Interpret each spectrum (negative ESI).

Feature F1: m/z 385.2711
strong (>30%): 186.1136 [C9H16NO3-] 125.0971 [C8H13O-]
medium (5-30%): 200.1294 [C10H18NO3-]
weak (<5%): 139.1131 183.1024 142.1237 97.0659 169.0870
Annotation: Best formula C20H38N2O5 as [M-H]-; not identified further. Energy setting: 27.5.

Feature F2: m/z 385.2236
strong (>30%): 267.1966 [C16H27O3-] 385.2235 [C20H33O7- (precursor)] 293.1765 [C17H25O4-]
medium (5-30%): 85.0294 [C4H5O2-] 275.1655 [C17H23O3-] 59.0137 [C2H3O2-] 249.1856 [C16H25O2-]
weak (<5%): 311.1870 [C17H27O5-] 191.0199 75.0087 367.2119 167.1439 91.0400 223.2070 207.1764 313.2384
Annotation: Likely formula C20H34O7 ([M-H]-, ion C20H33O7-). (p = 0.98). Energy setting: 27.5.

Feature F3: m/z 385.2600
strong (>30%): 255.1604 [C14H23O4-]
medium (5-30%): 257.1760 [C14H25O4-] 237.1497 [C14H21O3-] 129.0921 [C7H13O2-]
weak (<5%): 195.1388 213.1499 385.2603 [C21H37O6- (precursor)]
Annotation: Ion formula probably C21H37O6-. (p = 0.84). Energy setting: 27.5.

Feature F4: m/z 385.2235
strong (>30%): 267.1967 [C16H27O3-] 385.2237 [C20H33O7- (precursor)] 293.1763 [C17H25O4-]
medium (5-30%): 275.1646 [C17H23O3-] 249.1868 [C16H25O2-]
weak (<5%): 367.2123 [C20H31O6-] 85.0294 311.1875 191.0199 91.0401 167.1441 193.1597 59.0139 223.2063
Annotation: Likely formula C20H34O7 ([M-H]-, ion C20H33O7-). (p = 0.99). Energy setting: 27.5.

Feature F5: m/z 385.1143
strong (>30%): 164.0479 [C9H8O3-•] 223.0614 [C11H11O5-]
medium (5-30%): 149.0243 [C8H5O3-] 179.0713 [C10H11O3-] 208.0381 [C10H8O5-•] 206.9940
weak (<5%): 208.0018 222.0172 297.2039 324.9659 286.9387 142.9443 70.0930
Annotation: The ion is C17H21O10-. (p = 1.00). Energy setting: 27.5.

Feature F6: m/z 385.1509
strong (>30%): 59.0138 [C2H3O2-]
medium (5-30%): 163.0766 [C10H11O2-] 148.0531 [C9H8O2-•] 161.0458 [C6H9O5-] 71.0138 [C3H3O2-]
weak (<5%): 101.0243 113.0241 85.0295 73.0293 159.0290 292.2798
Annotation: The ion is C18H25O9-. (p = 1.00). Energy setting: 27.5.
Chance of each structure for C16H22O7 [M+CH3COO]-: Eugenyl glucoside, C=CCc1ccc(OC2OC(CO)C(O)C(O)C2O)c(OC)c1 18%; something else 82%

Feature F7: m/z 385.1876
strong (>30%): 205.1235 [C13H17O2-]
medium (5-30%): 161.0456 [C6H9O5-] 71.0138 [C3H3O2-] 101.0244 [C4H5O3-] 85.0294 [C4H5O2-] 113.0244 [C5H5O3-] 153.0923 [C9H13O2-]
weak (<5%): 73.0294 [C3H5O2-] 59.0138 159.0301 99.0090 177.1285 95.0139 89.0242
Annotation: Likely formula C19H30O8 ([M-H]-, ion C19H29O8-). (p = 0.95). Energy setting: 27.5.

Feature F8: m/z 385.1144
strong (>30%): 164.0480 [C9H8O3-•] 223.0613 [C11H11O5-] 85.0295 [C4H5O2-] 149.0243 [C8H5O3-] 208.0376 [C10H8O5-•]
medium (5-30%): 179.0716 [C10H11O3-] 191.0199 [C6H7O7-] 57.0346 [C3H5O-] 147.0298 [C5H7O5-] 209.0299 [C6H9O8-] 59.0138 [C2H3O2-] 129.0196 [C5H5O4-]
weak (<5%): 111.0086 [C5H3O3-] 193.0143 75.0085 134.0369 385.1178 [C17H21O10- (precursor)] 121.0296 55.0186 155.1553 193.0507 364.9476 71.0139
Annotation: The ion is C17H21O10-. (p = 1.00). Energy setting: 27.5.

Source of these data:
Species named by the depositors: Coptis chinensis
Instrument: Q Exactive
Study: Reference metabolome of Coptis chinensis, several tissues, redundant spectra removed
